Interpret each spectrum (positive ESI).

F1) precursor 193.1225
58.0657:113 91.0541:89(C7H7+) 105.0700:108(C8H9+) 111.9687:77 131.0856:95(C10H11+) 133.1011:999(C10H13+) 135.0439:450(C8H7O2+) 147.1167:183(C11H15+) 175.1117:158(C12H15O+) 193.1212:252(C12H17O2+ (precursor))
Annotation?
Composition C12H17O2+; not identified further. Estimated probability 1.00. RT 156 s.

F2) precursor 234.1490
59.0496:53(C3H7O+) 86.0967:29(C5H12N+) 93.0703:29(C7H9+) 137.0839:44(C8H11NO+•) 148.0755:141(C9H10NO+) 175.1487:36(C13H19+) 176.1072:223(C11H14NO+) 192.1385:290(C12H18NO+) 216.1380:237(C14H18NO+) 234.1486:999(C14H20NO2+ (precursor))
What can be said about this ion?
Composition C14H20NO2+; not identified further. Estimated probability 0.99. RT 153 s.

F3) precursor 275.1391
70.0653:47(C4H8N+) 84.0808:496(C5H10N+) 84.9600:40 101.0599:87(C5H9O2+) 112.0757:928(C6H10NO+) 130.0861:636(C6H12NO2+) 140.0705:999(C7H10NO2+) 180.0808:46(C13H10N+) 257.1292:316(C15H17N2O2+) 275.1403:231(C15H19N2O3+ (precursor))
Annotation?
C15H19N2O3+; most likely C15H18N2O3 as [M+H]+. No structure assigned. Estimated probability 0.96. RT 149 s.
Possible structures for C15H18N2O3 [M+H]+ (probability): O=C(O)CCCCNCC(=O)c1c[nH]c2ccccc12 (in silico) 10%; not listed 90%

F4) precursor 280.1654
70.0655:39 84.0808:999(C5H10N+) 101.0596:53(C5H9O2+) 132.0806:56(C9H10N+) 143.1176:96(C7H15N2O+) 156.1016:48(C8H14NO2+) 176.0705:349(C10H10NO2+) 235.1076:128(C12H15N2O3+) 280.1650:131(C14H22N3O3+ (precursor))
What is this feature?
Composition C14H22N3O3+; not identified further. Estimated probability 0.98. RT 30 s.

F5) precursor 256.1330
55.0548:176(C4H7+) 83.0490:72(C5H7O+) 84.9600:36 101.0597:267(C5H9O2+) 140.0678:161 156.0809:810(C11H10N+) 232.9258:36 256.1332:999(C16H18NO2+ (precursor))
Identity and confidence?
C16H18NO2+; most likely C16H18NO2 as [M]+. No structure assigned. Class: Pyridines and derivatives. Estimated probability 0.95. RT 146 s.
Possible structures for C16H18NO2 [M]+ (probability): O=C(O)CCCC[n+]1ccc(-c2ccccc2)cc1 (in silico) 18%; O=C(O)CCCC[n+]1cccc(-c2ccccc2)c1 (in silico) 3%; not listed 79%

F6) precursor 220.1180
72.0446:101(C3H6NO+) 85.0647:83(C5H9O+) 90.0549:999(C3H8NO2+) 98.0234:76(C4H4NO2+) 103.0752:69(C5H11O2+ from *C(O)C(C)(C)CO) 116.0341:149(C4H6NO3+ from *C(=O)NCCC(=O)O) 124.0756:112(C7H10NO+) 184.0967:213(C9H14NO3+) 202.1070:308(C9H16NO4+) 220.1182:270(C9H18NO5+ (precursor))
Identity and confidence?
C9H17NO5, seen as [M+H]+. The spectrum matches pantothenic acid, CC(C)(CO)C(O)C(=O)NCCC(=O)O (MSI level 2). RT 34 s.

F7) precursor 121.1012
55.0547:49(C4H7+) 67.0546:385(C5H7+) 79.0544:819(C6H7+) 91.0542:62(C7H7+) 93.0699:956(C7H9+) 94.0732:40 121.1012:999(C9H13+ (precursor))
Best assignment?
Composition C9H13+; not identified further. Estimated probability 1.00. RT 159 s.

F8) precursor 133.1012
55.0547:27 67.0546:85(C5H7+) 79.0543:91(C6H7+) 86.0965:57 91.0542:837(C7H7+) 92.0575:48 105.0699:842(C8H9+) 106.0732:46 131.0853:54 133.1011:999(C10H13+ (precursor))
Annotation?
Composition C10H13+; not identified further. Estimated probability 1.00. RT 164 s.

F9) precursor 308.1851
55.0546:36(C4H7+) 83.0857:36(C6H11+) 101.0597:118(C5H9O2+) 122.0960:63(C8H12N+) 182.1174:191(C10H16NO2+) 183.1206:69 190.1227:300(C12H16NO+) 208.1330:306(C12H18NO2+) 290.1382:32 308.1848:999(C17H26NO4+ (precursor))
Annotation?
Composition C17H26NO4+; not identified further. Estimated probability 0.98. RT 154 s.

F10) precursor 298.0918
84.0811:98(C5H10N+) 192.0288:791(C9H6NO4+) 192.1020:267(C11H14NO2+) 210.1117:65(C11H16NO3+) 218.0450:132(C11H8NO4+) 232.0611:287(C12H10NO4+) 244.0606:360(C13H10NO4+) 262.0708:600(C13H12NO5+) 263.0769:73 298.0920:999(C13H16NO7+ (precursor))
Identity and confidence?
C13H16NO7+; most likely C13H15NO7 as [M+H]+. No structure assigned. Estimated probability 0.85. RT 38 s.

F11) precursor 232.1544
60.0811:84(C3H10N+) 74.0603:160(C3H8NO+) 84.9597:39 85.0285:999(C4H5O2+) 86.0965:184(C5H12N+) 133.9733:35 158.9279:45 173.0810:163(C8H13O4+) 204.9323:37 232.1541:340(C11H22NO4+ (precursor))
Identity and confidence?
[M+H]+ of CAR 4:0, C11H21NO4 (rule-based lipid annotation). RT 39 s.

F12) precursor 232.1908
55.0548:151(C4H7+) 84.0811:231(C5H10N+) 100.0758:53(C5H10NO+) 101.0602:153(C5H9O2+) 112.0755:502(C6H10NO+) 114.1280:147(C7H16N+) 130.0870:124(C6H12NO2+) 196.1697:190(C12H22NO+) 214.1797:407(C12H24NO2+) 232.1905:999(C12H26NO3+ (precursor))
What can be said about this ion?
C12H26NO3+; most likely C12H25NO3 as [M+H]+. No structure assigned. Estimated probability 0.99. RT 161 s.

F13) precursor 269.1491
55.0546:73(C4H7+) 69.0449:188(C3H5N2+) 82.0652:19(C5H8N+) 83.0493:16(C5H7O+) 84.0809:18(C5H10N+) 101.0595:142(C5H9O2+) 168.0651:53(C8H10NO3+) 169.0969:235(C8H13N2O2+) 183.1125:18(C9H15N2O2+) 269.1489:999(C13H21N2O4+ (precursor))
Identity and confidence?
Best ion formula, uncertain: C13H21N2O4+. This ion alone may not settle the call. Estimated probability 0.83. RT 34 s.

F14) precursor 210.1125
55.0546:238(C4H7+) 59.0496:35(C3H7O+) 83.0493:111(C5H7O+) 101.0597:500(C5H9O2+) 110.0600:828(C6H8NO+) 164.0699:32 164.1071:35(C10H14NO+) 182.0667:38 193.1337:67 210.1120:999(C11H16NO3+ (precursor))
What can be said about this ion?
Composition C11H16NO3+; not identified further. Estimated probability 0.99. RT 31 s.
Possible structures for C11H15NO3 [M+H]+ (probability): 5-(4-methyl-2-oxo-1-pyridinyl)pentanoic acid, Cc1ccn(CCCCC(=O)O)c(=O)c1 6%; 5-(3-methyl-2-oxo-1-pyridinyl)pentanoic acid, Cc1cccn(CCCCC(=O)O)c1=O 4%; not listed 90%

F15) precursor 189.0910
91.0542:167(C7H7+) 105.0701:116(C8H9+) 133.0647:87(C9H9O+) 133.1013:207(C10H13+) 143.0853:312(C11H11+) 161.0961:999(C11H13O+) 162.0548:126 162.0993:87 171.0808:115(C12H11O+) 189.0909:739(C12H13O2+ (precursor))
What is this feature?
Composition C12H13O2+; not identified further. Estimated probability 1.00. RT 164 s.

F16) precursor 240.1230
55.0546:89(C4H7+) 70.0634:38 83.0494:44(C5H7O+) 84.0808:48(C5H10N+) 101.0597:249(C5H9O2+) 106.9814:42 140.0705:667(C7H10NO2+) 240.1223:999(C12H18NO4+ (precursor))
Which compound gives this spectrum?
Composition C12H18NO4+; not identified further. Estimated probability 0.99. RT 62 s.

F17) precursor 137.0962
67.0546:66(C5H7+) 81.0699:34(C6H9+) 91.0541:191(C7H7+) 93.0698:87(C7H9+) 95.0491:48(C6H7O+) 95.0854:46(C7H11+) 109.1012:49(C8H13+) 119.0856:203(C9H11+) 121.0884:43 137.0961:999(C9H13O+ (precursor))
Annotation?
Composition C9H13O+; not identified further. Estimated probability 1.00. RT 164 s.

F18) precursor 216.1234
70.0655:41(C4H8N+) 88.8833:34 96.0443:247(C5H6NO+) 111.9874:33 121.0648:999(C8H9O+) 138.0909:235(C8H12NO+) 152.1074:53(C9H14NO+) 192.0915:39 198.1118:344(C10H16NO3+) 216.1226:63(C10H18NO4+ (precursor))
Annotation?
C10H18NO4+; most likely C10H17NO4 as [M+H]+. No structure assigned. Estimated probability 0.86. RT 39 s.

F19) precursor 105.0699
53.0391:44(C4H5+) 79.0544:235(C6H7+) 95.0491:28 103.0542:192 105.0698:999(C8H9+ (precursor))
Best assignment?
Composition C8H9+; not identified further. Estimated probability 1.00. RT 39 s.

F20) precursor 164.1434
77.8913:23 136.0751:31 148.1120:257(C10H14N+) 164.1433:999(C11H18N+ (precursor))
Annotation?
C11H18N+; most likely C11H17N as [M+H]+. No structure assigned. Estimated probability 0.90. RT 42 s.

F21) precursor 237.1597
55.0545:178(C4H7+) 83.0490:70(C5H7O+) 98.8669:51 101.0598:451(C5H9O2+) 105.0698:69(C8H9+) 126.9621:58 137.1072:635(C8H13N2+) 194.1009:56 218.0936:78 237.1596:999(C13H21N2O2+ (precursor))
Identity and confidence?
Composition C13H21N2O2+; not identified further. Estimated probability 0.98. RT 53 s.

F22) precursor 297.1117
123.0439:818(C7H7O2+) 145.0649:198(C10H9O+) 149.0596:325(C9H9O2+) 161.0596:148(C10H9O2+) 187.0751:355(C12H11O2+) 227.1084:80 251.1065:94(C17H15O2+) 255.1019:106(C16H15O3+) 279.1013:722(C18H15O3+) 297.1113:999(C18H17O4+ (precursor))
Which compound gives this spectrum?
Composition C18H17O4+; not identified further. Estimated probability 1.00. RT 161 s.

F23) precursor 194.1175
58.0656:237(C3H8N+) 135.0439:668(C8H7O2+) 194.1172:999(C11H16NO2+ (precursor))
Identity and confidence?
C11H16NO2+; most likely C11H15NO2 as [M+H]+. No structure assigned. Estimated probability 0.90. RT 99 s.
Possible structures for C11H15NO2 [M+H]+ (probability): 1,3-Benzodioxolylbutanamine, CCC(N)Cc1ccc2c(c1)OCO2 24%; 3-[[ethyl(methyl)amino]methyl]benzoic acid, CCN(C)Cc1cccc(C(=O)O)c1 5%; not listed 71%

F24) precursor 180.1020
55.0547:349(C4H7+) 56.9652:69 59.0495:58(C3H7O+) 80.0497:999(C5H6N+) 83.0492:183(C5H7O+) 94.0652:97(C6H8N+) 101.0598:516(C5H9O2+) 120.0810:95(C8H10N+) 150.0914:93(C9H12NO+) 180.1019:802(C10H14NO2+ (precursor))
Annotation?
Composition C10H14NO2+; not identified further. Estimated probability 1.00. RT 140 s.
Possible structures for C10H14NO2 [M]+ (probability): carboxybutylpyridinium, O=C(O)CCCC[n+]1ccccc1 29%; not listed 71%

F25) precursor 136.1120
81.0697:10(C6H9+) 91.0541:113(C7H7+) 110.0346:12 117.9592:17 118.0653:13 119.0242:10 119.0354:12 119.0491:41 121.0882:60(C8H11N+•) 136.1119:999(C9H14N+ (precursor))
Best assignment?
Composition C9H14N+; not identified further. Estimated probability 1.00. RT 37 s.

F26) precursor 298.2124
95.0604:105(C5H7N2+) 110.0712:639(C5H8N3+) 118.0287:50(C7H4NO+) 123.0433:55(C7H7O2+) 137.0214:50 146.9478:54 156.0769:249(C6H10N3O2+) 218.1538:374(C14H20NO+) 252.2062:234(C14H26N3O+) 298.2117:999(C15H28N3O3+ (precursor))
What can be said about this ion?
C15H28N3O3+; most likely C15H27N3O3 as [M+H]+. No structure assigned. Class: Carboxylic acids and derivatives. Estimated probability 0.73. RT 151 s.

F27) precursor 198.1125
74.0966:150(C4H12N+) 84.0809:44(C5H10N+) 100.0753:59(C5H10NO+) 114.0668:37 138.0913:697(C8H12NO+) 152.1071:206(C9H14NO+) 174.1911:35 178.8823:36 180.1012:36(C10H14NO2+) 198.1116:999(C10H16NO3+ (precursor))
What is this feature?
Composition C10H16NO3+; not identified further. Estimated probability 1.00. RT 43 s.

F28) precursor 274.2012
55.0547:42(C4H7+) 83.0492:35(C5H7O+) 84.0807:25(C5H10N+) 100.0756:33(C5H10NO+) 101.0596:164(C5H9O2+) 112.0755:124(C6H10NO+) 156.1384:84(C9H18NO+) 174.1486:42(C9H20NO2+) 238.1800:140(C14H24NO2+) 274.2009:999(C14H28NO4+ (precursor))
Best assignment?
C14H28NO4+; most likely C14H27NO4 as [M+H]+. No structure assigned. Estimated probability 0.97. RT 162 s.
Possible structures for C14H27NO4 [M+H]+ (probability): O=C(O)CCCCCCCCNCCCCC(=O)O (in silico) 16%; not listed 84%

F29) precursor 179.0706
56.9653:45 58.0657:33 91.0542:60(C7H7+) 97.9913:47 119.0494:173(C8H7O+) 123.0440:440(C7H7O2+) 151.0752:45(C9H11O2+) 155.9744:62 161.0600:134(C10H9O2+) 179.0706:999(C10H11O3+ (precursor))
Which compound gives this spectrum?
C10H11O3+; most likely C10H10O3 as [M+H]+. No structure assigned. Estimated probability 0.91. RT 134 s.
Possible structures for C10H10O3 [M+H]+ (probability): 5,6-dihydroxy-2-methyl-2,3-dihydroinden-1-one, CC1Cc2cc(O)c(O)cc2C1=O 17%; 3-(3,4-dihydroxyphenyl)-2-methylprop-2-enal, CC(C=O)=Cc1ccc(O)c(O)c1 4%; 6,7-dihydroxy-3,4-dihydro-2H-naphthalen-1-one, O=C1CCCc2cc(O)c(O)cc21 3%; not listed 76%

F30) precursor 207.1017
84.9600:231 91.0544:229(C7H7+) 105.0700:342(C8H9+) 117.0704:215(C9H9+) 119.0854:932(C9H11+) 133.1012:414(C10H13+) 147.0807:297(C10H11O+) 161.0960:999(C11H13O+) 163.1128:214 207.1011:724(C12H15O3+ (precursor))
What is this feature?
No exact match. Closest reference: 2-Methyl-3-methoxy-4-phenylbutyric acid, COC(Cc1ccccc1)C(C)C(=O)O ([M+H]+ 209.1172), shifted by -2.0157 (-H2). So [M+H]+ of C12H14O3. The link is tentative. RT 163 s.

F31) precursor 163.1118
67.0545:56(C5H7+) 79.0544:175(C6H7+) 81.0700:70(C6H9+) 91.0542:52(C7H7+) 93.0699:234(C7H9+) 107.0854:192(C8H11+) 119.0855:270(C9H11+) 135.1167:397(C10H15+) 145.1012:136(C11H13+) 163.1117:999(C11H15O+ (precursor))
Annotation?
Composition C11H15O+; not identified further. Estimated probability 1.00. RT 159 s.

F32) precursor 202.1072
73.0285:142(C3H5O2+) 86.0965:234(C5H12N+) 95.0489:125(C6H7O+) 98.0234:271(C4H4NO2+) 116.0338:270(C4H6NO3+) 124.0758:306(C7H10NO+) 142.0860:396(C7H12NO2+) 156.1387:119 184.0964:392(C9H14NO3+) 202.1068:999(C9H16NO4+ (precursor))
Identity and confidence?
Composition C9H16NO4+; not identified further. Class: Organooxygen compounds. Estimated probability 1.00. RT 32 s.

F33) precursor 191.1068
67.0546:152(C5H7+) 107.0856:145(C8H11+) 131.0855:681(C10H11+) 135.1171:232(C10H15+) 145.1012:494(C11H13+) 147.0806:172(C10H11O+) 149.0963:451(C10H13O+) 163.1116:999(C11H15O+) 173.0963:222(C12H13O+) 191.1065:838(C12H15O2+ (precursor))
What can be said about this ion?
Composition C12H15O2+; not identified further. Estimated probability 1.00. RT 159 s.

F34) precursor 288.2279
86.0965:157(C5H12N+) 98.0963:286(C6H12N+) 116.1069:999(C6H14NO+) 128.1068:501(C7H14NO+) 133.1335:678(C6H17N2O+) 144.1011:38 158.0926:165(C6H12N3O2+) 288.2278:555(C14H30N3O3+ (precursor))
Annotation?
C14H30N3O3+; most likely C14H29N3O3 as [M+H]+. No structure assigned. Estimated probability 0.95. RT 40 s.

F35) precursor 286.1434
55.0547:111(C4H7+) 84.0811:70(C5H10N+) 86.0478:56 101.0596:81(C5H9O2+) 151.9414:69 183.2250:68 186.0911:584(C12H12NO+) 286.1430:999(C17H20NO3+ (precursor))
What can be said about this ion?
Composition C17H20NO3+; not identified further. Estimated probability 1.00. RT 132 s.

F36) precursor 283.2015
82.0652:760(C5H8N+) 84.0808:999(C5H10N+) 98.0598:89(C5H8NO+) 130.0864:223(C6H12NO2+) 154.1222:82(C9H16NO+) 219.1859:231(C14H23N2+) 234.1427:68 237.1957:431(C14H25N2O+) 264.1607:74 283.2019:493(C15H27N2O3+ (precursor))
What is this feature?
Composition C15H27N2O3+; not identified further. Estimated probability 0.96. RT 156 s.

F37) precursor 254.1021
52.0540:52 53.9009:49 55.0547:236(C4H7+) 80.9878:58 101.0598:353(C5H9O2+) 112.0391:62(C5H6NO2+) 140.0340:638(C6H6NO3+) 154.0498:999(C7H8NO3+) 254.1026:105(C12H16NO5+ (precursor))
Identity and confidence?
Composition C12H16NO5+; not identified further. Estimated probability 0.99. RT 67 s.

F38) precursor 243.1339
80.0495:83(C5H6N+) 82.0650:63(C5H8N+) 83.0604:87(C4H7N2+) 84.0443:54(C4H6NO+) 86.0965:68(C5H12N+) 101.0597:32(C5H9O2+) 136.0753:35(C8H10NO+) 197.1283:117(C10H17N2O2+) 224.0919:33 243.1335:999(C11H19N2O4+ (precursor))
Identity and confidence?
Composition C11H19N2O4+; not identified further. Estimated probability 1.00. RT 36 s.

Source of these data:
Species: Rattus norvegicus
Instrument: Q Exactive
Method: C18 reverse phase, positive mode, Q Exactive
Material: cecum
Extract: 50% MeOH
Setting: site MI
Title: CMI - SEED - Cecum Metabolomics
Repository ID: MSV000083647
